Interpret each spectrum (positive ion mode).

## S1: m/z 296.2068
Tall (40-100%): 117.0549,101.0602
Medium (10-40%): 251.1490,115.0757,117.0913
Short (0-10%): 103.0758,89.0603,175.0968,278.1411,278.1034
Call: Ion C13H30NO6+, likely [M+NH4]+ of C13H26O6; structure open. Confidence 0.91. tR 248 s.
Peak assignments: 89.0603 C4H9O2+; 101.0602 C5H9O2+; 103.0758 C5H11O2+; 115.0757 C6H11O2+; 117.0549 C5H9O3+; 117.0913 C6H13O2+; 251.1490 C11H23O6+

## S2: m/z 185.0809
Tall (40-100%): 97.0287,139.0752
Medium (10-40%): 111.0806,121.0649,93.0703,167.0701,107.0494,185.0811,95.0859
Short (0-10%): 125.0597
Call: Ion formula C9H13O4+; adduct and structure open. Confidence 0.99. tR 250 s.
Peak assignments: 93.0703 C7H9+; 95.0859 C7H11+; 97.0287 C5H5O2+; 107.0494 C7H7O+; 111.0806 C7H11O+; 121.0649 C8H9O+; 125.0597 C7H9O2+; 139.0752 C8H11O2+; 167.0701 C9H11O3+; 185.0811 precursor

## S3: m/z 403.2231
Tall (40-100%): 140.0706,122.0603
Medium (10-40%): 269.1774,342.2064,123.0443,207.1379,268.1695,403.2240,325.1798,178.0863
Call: Best ion formula, uncertain: C22H31N2O5+. Confidence 0.82. tR 271 s.
Peak assignments: 122.0603 C7H8NO+; 123.0443 C7H7O2+; 140.0706 C7H10NO2+; 178.0863 C10H12NO2+; 207.1379 C13H19O2+; 268.1695 C18H22NO+; 269.1774 C18H23NO+•; 325.1798 C21H25O3+; 342.2064 C21H28NO3+; 403.2240 precursor

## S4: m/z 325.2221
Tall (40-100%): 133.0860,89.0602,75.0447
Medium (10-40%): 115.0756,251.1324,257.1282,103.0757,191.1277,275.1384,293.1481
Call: Ion C15H33O7+, likely [M+H]+ of C15H32O7; structure open. Confidence 0.90. tR 266 s.
Peak assignments: 75.0447 C3H7O2+; 89.0602 C4H9O2+; 103.0757 C5H11O2+; 115.0756 C6H11O2+; 191.1277 C9H19O4+

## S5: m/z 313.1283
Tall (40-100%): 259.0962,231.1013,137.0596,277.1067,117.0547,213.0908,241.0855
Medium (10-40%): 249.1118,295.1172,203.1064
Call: Ion C15H21O7+, likely [M+H]+ of C15H20O7; structure open. Confidence 0.97. tR 260 s.
Peak assignments: 117.0547 C5H9O3+; 137.0596 C8H9O2+; 203.1064 C13H15O2+; 213.0908 C14H13O2+; 231.1013 C14H15O3+; 241.0855 C15H13O3+; 249.1118 C14H17O4+; 259.0962 C15H15O4+; 277.1067 C15H17O5+; 295.1172 C15H19O6+

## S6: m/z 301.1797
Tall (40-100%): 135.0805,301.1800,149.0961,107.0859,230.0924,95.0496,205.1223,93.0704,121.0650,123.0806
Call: Ion formula C19H25O3+; adduct and structure open. Confidence 1.00. tR 263 s.
Peak assignments: 93.0704 C7H9+; 95.0496 C6H7O+; 107.0859 C8H11+; 121.0650 C8H9O+; 205.1223 C13H17O2+; 301.1800 precursor

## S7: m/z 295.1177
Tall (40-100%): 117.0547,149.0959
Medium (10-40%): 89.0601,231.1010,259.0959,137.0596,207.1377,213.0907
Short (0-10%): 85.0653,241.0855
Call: Ion formula C15H19O6+; adduct and structure open. Confidence 1.00. tR 260 s.
Peak assignments: 85.0653 C5H9O+; 89.0601 C4H9O2+; 117.0547 C5H9O3+; 137.0596 C8H9O2+; 207.1377 C13H19O2+; 213.0907 C14H13O2+; 231.1010 C14H15O3+; 241.0855 C15H13O3+; 259.0959 C15H15O4+

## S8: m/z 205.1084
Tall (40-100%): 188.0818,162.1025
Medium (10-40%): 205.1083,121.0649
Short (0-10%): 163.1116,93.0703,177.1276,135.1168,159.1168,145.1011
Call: Ion formula C10H13N4O+; adduct and structure open. Confidence 1.00. tR 263 s.
Peak assignments: 121.0649 C8H9O+; 162.1025 C9H12N3+; 188.0818 C10H10N3O+; 205.1083 precursor

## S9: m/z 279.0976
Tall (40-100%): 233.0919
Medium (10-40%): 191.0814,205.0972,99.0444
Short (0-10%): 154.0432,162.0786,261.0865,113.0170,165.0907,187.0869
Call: Not annotated. tR 267 s.

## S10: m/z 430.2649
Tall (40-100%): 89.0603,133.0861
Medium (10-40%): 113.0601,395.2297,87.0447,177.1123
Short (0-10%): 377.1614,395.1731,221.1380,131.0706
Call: Ion C18H40NO10+, likely [M+NH4]+ of C18H36O10; structure open. Confidence 0.91. tR 259 s.
Possible structures for C18H36O10 [M+NH4]+ (probability): COC(=O)CCOCCOCCOCCOCCOCCOCCOCCO: 0.22; O=C(O)CCCOCCOCCOCCOCCOCCOCCOCCO (in silico): 0.03; other: 0.75
Peak assignments: 87.0447 C4H7O2+; 89.0603 C4H9O2+; 113.0601 C6H9O2+; 131.0706 C6H11O3+; 177.1123 C8H17O4+; 221.1380 C10H21O5+

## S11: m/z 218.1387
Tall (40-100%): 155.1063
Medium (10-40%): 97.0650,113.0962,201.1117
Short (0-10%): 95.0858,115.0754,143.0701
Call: Ion formula C10H20NO4+; adduct and structure open. Confidence 1.00. tR 263 s.
Peak assignments: 95.0858 C7H11+; 97.0650 C6H9O+; 113.0962 C7H13O+; 115.0754 C6H11O2+; 143.0701 C7H11O3+; 155.1063 C9H15O2+; 201.1117 C10H17O4+

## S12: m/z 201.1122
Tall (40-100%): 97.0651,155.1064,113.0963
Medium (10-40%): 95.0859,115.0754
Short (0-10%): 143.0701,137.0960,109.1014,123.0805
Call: Ion C10H17O4+, likely [M+H]+ of C10H16O4; structure open. Confidence 0.85. tR 264 s.
Peak assignments: 95.0859 C7H11+; 97.0651 C6H9O+; 113.0963 C7H13O+; 115.0754 C6H11O2+; 137.0960 C9H13O+; 143.0701 C7H11O3+; 155.1064 C9H15O2+

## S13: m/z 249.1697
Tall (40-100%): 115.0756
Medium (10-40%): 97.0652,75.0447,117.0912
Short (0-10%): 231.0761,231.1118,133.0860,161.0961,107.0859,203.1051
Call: Ion C12H25O5+, likely [M+H]+ of C12H24O5; structure open. Confidence 0.96. tR 267 s.
Peak assignments: 75.0447 C3H7O2+; 97.0652 C6H9O+; 107.0859 C8H11+; 115.0756 C6H11O2+; 117.0912 C6H13O2+; 161.0961 C11H13O+

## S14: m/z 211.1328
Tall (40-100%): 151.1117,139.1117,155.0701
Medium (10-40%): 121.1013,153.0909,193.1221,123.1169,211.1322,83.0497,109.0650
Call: Ion formula C12H19O3+; adduct and structure open. Confidence 1.00. tR 269 s.
Peak assignments: 83.0497 C5H7O+; 109.0650 C7H9O+; 123.1169 C9H15+; 139.1117 C9H15O+; 151.1117 C10H15O+; 153.0909 C9H13O2+; 155.0701 C8H11O3+; 193.1221 C12H17O2+; 211.1322 precursor

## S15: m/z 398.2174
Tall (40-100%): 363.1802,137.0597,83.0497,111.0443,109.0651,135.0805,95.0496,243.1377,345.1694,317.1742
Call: Ion C20H32NO7+, likely [M+NH4]+ of C20H28O7; structure open. Confidence 0.99. tR 257 s.
Peak assignments: 83.0497 C5H7O+; 95.0496 C6H7O+; 109.0651 C7H9O+; 111.0443 C6H7O2+; 137.0597 C8H9O2+; 317.1742 C19H25O4+; 345.1694 C20H25O5+; 363.1802 C20H27O6+

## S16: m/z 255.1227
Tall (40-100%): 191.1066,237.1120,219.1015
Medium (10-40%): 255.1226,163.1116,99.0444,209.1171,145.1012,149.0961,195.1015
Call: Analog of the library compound (CC1C(=O)OC2C1CCC1(C)C(=O)C(=O)C(O)C(C)C21); mass difference -26.0157, -C2H2. Ion C13H19O5+, neutral C13H18O5. The formula is firmer than the structure. tR 249 s.
Peak assignments: 99.0444 C5H7O2+; 163.1116 C11H15O+; 191.1066 C12H15O2+; 209.1171 C12H17O3+; 219.1015 C13H15O3+; 237.1120 C13H17O4+; 255.1226 precursor

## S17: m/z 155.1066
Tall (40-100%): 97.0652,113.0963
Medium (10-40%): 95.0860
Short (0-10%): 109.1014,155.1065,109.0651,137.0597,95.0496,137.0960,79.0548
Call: Ion formula C9H15O2+; adduct and structure open. Confidence 1.00. tR 265 s.
Peak assignments: 95.0860 C7H11+; 97.0652 C6H9O+; 109.0651 C7H9O+; 109.1014 C8H13+; 113.0963 C7H13O+; 155.1065 precursor

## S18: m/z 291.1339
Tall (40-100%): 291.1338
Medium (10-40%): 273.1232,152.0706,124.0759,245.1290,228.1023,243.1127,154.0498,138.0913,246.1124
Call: Ion C15H19N2O4+, likely [M+H]+ of C15H18N2O4; structure open. Confidence 0.83. tR 264 s.
Peak assignments: 124.0759 C7H10NO+; 138.0913 C8H12NO+; 152.0706 C8H10NO2+; 154.0498 C7H8NO3+; 228.1023 C14H14NO2+; 243.1127 C14H15N2O2+; 245.1290 C14H17N2O2+; 246.1124 C14H16NO3+; 273.1232 C15H17N2O3+; 291.1338 precursor

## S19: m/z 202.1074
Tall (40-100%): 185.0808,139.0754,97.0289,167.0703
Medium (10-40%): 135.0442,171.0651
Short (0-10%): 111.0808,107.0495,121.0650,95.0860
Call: Ion formula C9H16NO4+; adduct and structure open. Confidence 1.00. tR 250 s.
Peak assignments: 95.0860 C7H11+; 97.0289 C5H5O2+; 107.0495 C7H7O+; 111.0808 C7H11O+; 121.0650 C8H9O+; 135.0442 C8H7O2+; 139.0754 C8H11O2+; 167.0703 C9H11O3+; 171.0651 C8H11O4+; 185.0808 C9H13O4+

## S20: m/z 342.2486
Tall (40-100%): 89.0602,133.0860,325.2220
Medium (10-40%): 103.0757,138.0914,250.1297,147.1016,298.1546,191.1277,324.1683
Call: Ion formula C15H36NO7+; adduct and structure open. Class: Organooxygen compounds. Confidence 0.94. tR 267 s.
Peak assignments: 89.0602 C4H9O2+; 103.0757 C5H11O2+; 147.1016 C7H15O3+; 325.2220 C15H33O7+

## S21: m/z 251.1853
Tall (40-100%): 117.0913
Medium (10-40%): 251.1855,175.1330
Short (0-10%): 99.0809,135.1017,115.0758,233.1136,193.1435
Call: Ion C12H27O5+, likely [M+H]+ of C12H26O5; structure open. Confidence 0.99. tR 271 s.
Possible structures for C12H26O5 [M+H]+ (probability): CC(O)COCC(C)OC(C)COCC(C)O: 0.29; Tetrapropylene glycol, CC(O)COC(C)COC(C)COC(C)CO: 0.18; CC(O)COC(C)COCC(C)OCC(C)O: 0.17; 1-[2-[2-(2-hydroxypropoxy)propoxy]propoxy]propan-2-ol, CC(O)COCC(C)OCC(C)OCC(C)O: 0.09; 3-[3-[3-(3-hydroxypropoxy)propoxy]propoxy]propan-1-ol, OCCCOCCCOCCCOCCCO: 0.09; other: 0.18
Peak assignments: 99.0809 C6H11O+; 117.0913 C6H13O2+; 175.1330 C9H19O3+; 251.1855 precursor

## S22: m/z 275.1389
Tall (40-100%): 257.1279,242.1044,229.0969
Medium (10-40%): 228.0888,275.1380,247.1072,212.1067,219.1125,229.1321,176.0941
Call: Ion formula C15H19N2O3+; adduct and structure open. Confidence 1.00. tR 268 s.
Peak assignments: 176.0941 C10H12N2O+•; 212.1067 C14H14NO+; 219.1125 C12H15N2O2+; 228.0888 C13H12N2O2+•; 229.0969 C13H13N2O2+; 242.1044 C14H14N2O2+•; 247.1072 C13H15N2O3+; 257.1279 C15H17N2O2+; 275.1380 precursor

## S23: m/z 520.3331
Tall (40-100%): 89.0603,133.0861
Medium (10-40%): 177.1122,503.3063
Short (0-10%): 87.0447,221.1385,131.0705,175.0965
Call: C22H46O12, seen as [M+NH4]+. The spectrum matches undecaethylene glycol, OCCOCCOCCOCCOCCOCCOCCOCCOCCOCCOCCO (MSI level 2). Regioisomers cannot be ruled out by MS2. tR 258 s.
Peak assignments: 87.0447 C4H7O2+; 89.0603 C4H9O2+ from *CCOCCO; 131.0705 C6H11O3+; 175.0965 C8H15O4+; 177.1122 C8H17O4+ from *CCOCCOCCOCCO; 221.1385 C10H21O5+ from *CCOCCOCCOCCOCCO; 503.3063 C22H47O12+

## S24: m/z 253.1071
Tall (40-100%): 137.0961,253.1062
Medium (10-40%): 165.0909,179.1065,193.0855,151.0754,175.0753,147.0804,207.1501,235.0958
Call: Ion formula C13H17O5+; adduct and structure open. Confidence 1.00. tR 255 s.
Peak assignments: 137.0961 C9H13O+; 147.0804 C10H11O+; 151.0754 C9H11O2+; 165.0909 C10H13O2+; 175.0753 C11H11O2+; 179.1065 C11H15O2+; 193.0855 C11H13O3+; 235.0958 C13H15O4+; 253.1062 precursor

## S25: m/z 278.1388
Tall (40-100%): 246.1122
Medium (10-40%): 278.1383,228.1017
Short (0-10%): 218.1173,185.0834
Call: Ion C15H20NO4+, likely [M+H]+ of C15H19NO4; structure open. Confidence 0.88. tR 251 s.
Peak assignments: 228.1017 C14H14NO2+; 246.1122 C14H16NO3+; 278.1383 precursor

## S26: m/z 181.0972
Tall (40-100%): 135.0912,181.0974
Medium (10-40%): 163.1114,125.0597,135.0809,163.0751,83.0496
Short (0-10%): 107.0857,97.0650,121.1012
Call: Ion formula C9H13N2O2+; adduct and structure open. Confidence 1.00. tR 255 s.
Peak assignments: 83.0496 C5H7O+; 97.0650 C6H9O+; 107.0857 C8H11+; 125.0597 C7H9O2+; 181.0974 precursor

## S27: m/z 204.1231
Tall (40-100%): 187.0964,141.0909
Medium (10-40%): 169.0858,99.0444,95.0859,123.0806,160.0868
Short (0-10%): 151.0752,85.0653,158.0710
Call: Ion formula C9H18NO4+; adduct and structure open. Confidence 1.00. tR 256 s.
Peak assignments: 95.0859 C7H11+; 99.0444 C5H7O2+; 141.0909 C8H13O2+; 151.0752 C9H11O2+; 169.0858 C9H13O3+; 187.0964 C9H15O4+

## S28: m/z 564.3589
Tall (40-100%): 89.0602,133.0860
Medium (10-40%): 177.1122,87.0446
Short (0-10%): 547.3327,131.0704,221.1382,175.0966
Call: [M+NH4]+, C24H50O13, OCCOCCOCCOCCOCCOCCOCCOCCOCCOCCOCCOCCO, dodecaethylene glycol [level 2]. tR 268 s.
Peak assignments: 87.0446 C4H7O2+; 89.0602 C4H9O2+ from *CCOCCO; 131.0704 C6H11O3+; 175.0966 C8H15O4+; 177.1122 C8H17O4+ from *CCOCCOCCOCCO; 221.1382 C10H21O5+ from *CCOCCOCCOCCOCCO; 547.3327 C24H51O13+

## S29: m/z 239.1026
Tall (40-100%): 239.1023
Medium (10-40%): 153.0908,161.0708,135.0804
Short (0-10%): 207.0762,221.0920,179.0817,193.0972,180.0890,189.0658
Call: Ion C11H15N2O4+, likely [M+H]+ of C11H14N2O4; structure open. Confidence 0.93. tR 256 s.
Possible structures for C11H14N2O4 [M+H]+ (probability): 3-[5-(3-methoxy-3-oxopropyl)pyrazin-2-yl]propanoic acid, COC(=O)CCc1cnc(CCC(=O)O)cn1: 0.16; other: 0.84
Peak assignments: 153.0908 C9H13O2+; 161.0708 C9H9N2O+; 179.0817 C9H11N2O2+; 180.0890 C9H12N2O2+•; 189.0658 C10H9N2O2+; 193.0972 C10H13N2O2+; 207.0762 C10H11N2O3+; 221.0920 C11H13N2O3+; 239.1023 precursor

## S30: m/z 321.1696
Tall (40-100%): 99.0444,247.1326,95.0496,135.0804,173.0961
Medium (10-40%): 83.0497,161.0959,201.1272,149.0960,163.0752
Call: Ion C18H25O5+, likely [M+H]+ of C18H24O5; structure open. Confidence 0.84. tR 261 s.
Peak assignments: 83.0497 C5H7O+; 95.0496 C6H7O+; 99.0444 C5H7O2+; 161.0959 C11H13O+; 163.0752 C10H11O2+; 173.0961 C12H13O+; 201.1272 C14H17O+; 247.1326 C15H19O3+

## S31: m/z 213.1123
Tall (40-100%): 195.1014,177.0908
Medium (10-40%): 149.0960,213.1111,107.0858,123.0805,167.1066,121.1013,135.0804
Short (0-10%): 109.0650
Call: Level 3: related to the [M+H]+ ion of Loliolide, CC1(C)CC(O)CC2(C)OC(=O)C=C12, with +O (+15.9949 Da). Likely C11H16O4, observed as [M+H]+. Treat the relationship as a lead only. tR 252 s.
Peak assignments: 107.0858 C8H11+; 109.0650 C7H9O+; 167.1066 C10H15O2+; 177.0908 C11H13O2+; 195.1014 C11H15O3+; 213.1111 precursor

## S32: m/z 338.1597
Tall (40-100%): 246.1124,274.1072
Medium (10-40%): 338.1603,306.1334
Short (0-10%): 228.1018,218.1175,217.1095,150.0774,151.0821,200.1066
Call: Ion C17H24NO6+, likely [M+H]+ of C17H23NO6; structure open. Confidence 0.89. tR 266 s.
Peak assignments: 218.1175 C13H16NO2+; 228.1018 C14H14NO2+; 246.1124 C14H16NO3+; 274.1072 C15H16NO4+; 306.1334 C16H20NO5+; 338.1603 precursor

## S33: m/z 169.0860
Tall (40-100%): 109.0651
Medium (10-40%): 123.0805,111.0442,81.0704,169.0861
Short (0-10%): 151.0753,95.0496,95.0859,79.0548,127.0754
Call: Ion formula C9H13O3+; adduct and structure open. Confidence 1.00. tR 250 s.
Peak assignments: 79.0548 C6H7+; 81.0704 C6H9+; 95.0496 C6H7O+; 95.0859 C7H11+; 109.0651 C7H9O+; 111.0442 C6H7O2+; 127.0754 C7H11O2+; 151.0753 C9H11O2+; 169.0861 precursor

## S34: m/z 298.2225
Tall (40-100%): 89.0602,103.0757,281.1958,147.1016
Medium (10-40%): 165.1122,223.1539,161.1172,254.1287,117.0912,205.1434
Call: Ion C13H32NO6+, likely [M+NH4]+ of C13H28O6; structure open. Confidence 0.98. tR 252 s.
Possible structures for C13H28O6 [M+NH4]+ (probability): OCCCOCCCOCCCOCCOCCO (in silico): 0.09; OCCCOCC(COCCCO)COCCCO: 0.03; COCCOCCCOCCOCCOCCOC (in silico): 0.03; OCCCOCCCOCCOCCOCCCO (in silico): 0.03; other: 0.82
Peak assignments: 89.0602 C4H9O2+; 103.0757 C5H11O2+; 117.0912 C6H13O2+; 147.1016 C7H15O3+; 161.1172 C8H17O3+; 165.1122 C7H17O4+; 205.1434 C10H21O4+; 223.1539 C10H23O5+; 281.1958 C13H29O6+

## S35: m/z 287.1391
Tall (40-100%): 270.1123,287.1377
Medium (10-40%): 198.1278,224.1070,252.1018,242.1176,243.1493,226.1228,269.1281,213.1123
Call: Ion C16H19N2O3+, likely [M+H]+ of C16H18N2O3; structure open. Confidence 0.88. tR 260 s.
Peak assignments: 198.1278 C14H16N+; 224.1070 C15H14NO+; 226.1228 C15H16NO+; 242.1176 C15H16NO2+; 243.1493 C15H19N2O+; 252.1018 C16H14NO2+; 269.1281 C16H17N2O2+; 270.1123 C16H16NO3+; 287.1377 precursor

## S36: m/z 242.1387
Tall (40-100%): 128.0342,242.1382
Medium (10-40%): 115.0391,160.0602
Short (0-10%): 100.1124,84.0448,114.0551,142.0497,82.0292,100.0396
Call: Ion C12H20NO4+, likely [M+H]+ of C12H19NO4; structure open. Confidence 0.95. tR 271 s.
Peak assignments: 82.0292 C4H4NO+; 84.0448 C4H6NO+; 100.0396 C4H6NO2+; 100.1124 C6H14N+; 114.0551 C5H8NO2+; 115.0391 C5H7O3+; 128.0342 C5H6NO3+; 142.0497 C6H8NO3+; 160.0602 C6H10NO4+; 242.1382 precursor

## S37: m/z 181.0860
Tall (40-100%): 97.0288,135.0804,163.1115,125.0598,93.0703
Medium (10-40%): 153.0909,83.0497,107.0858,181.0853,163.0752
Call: Ion formula C10H13O3+; adduct and structure open. Confidence 0.99. tR 249 s.
Peak assignments: 83.0497 C5H7O+; 93.0703 C7H9+; 97.0288 C5H5O2+; 107.0858 C8H11+; 125.0598 C7H9O2+; 153.0909 C9H13O2+; 163.0752 C10H11O2+; 181.0853 precursor

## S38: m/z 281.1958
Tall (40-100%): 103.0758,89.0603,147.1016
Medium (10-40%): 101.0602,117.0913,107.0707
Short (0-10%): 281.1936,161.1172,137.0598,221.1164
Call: Ion C13H29O6+, likely [M+H]+ of C13H28O6; structure open. Confidence 0.97. tR 258 s.
Peak assignments: 89.0603 C4H9O2+; 101.0602 C5H9O2+; 103.0758 C5H11O2+; 107.0707 C4H11O3+; 117.0913 C6H13O2+; 137.0598 C8H9O2+; 147.1016 C7H15O3+; 161.1172 C8H17O3+; 281.1936 precursor

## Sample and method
Organism listed for the study: Bacillariophyta
Instrument: Q Exactive
Preparation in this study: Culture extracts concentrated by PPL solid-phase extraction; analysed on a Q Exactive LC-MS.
Study design: The design appears to include several culture groups (coded 1, 2 and C) with blanks and a pooled QC.
Sample: extract: PPL solid-phase extraction
Dataset: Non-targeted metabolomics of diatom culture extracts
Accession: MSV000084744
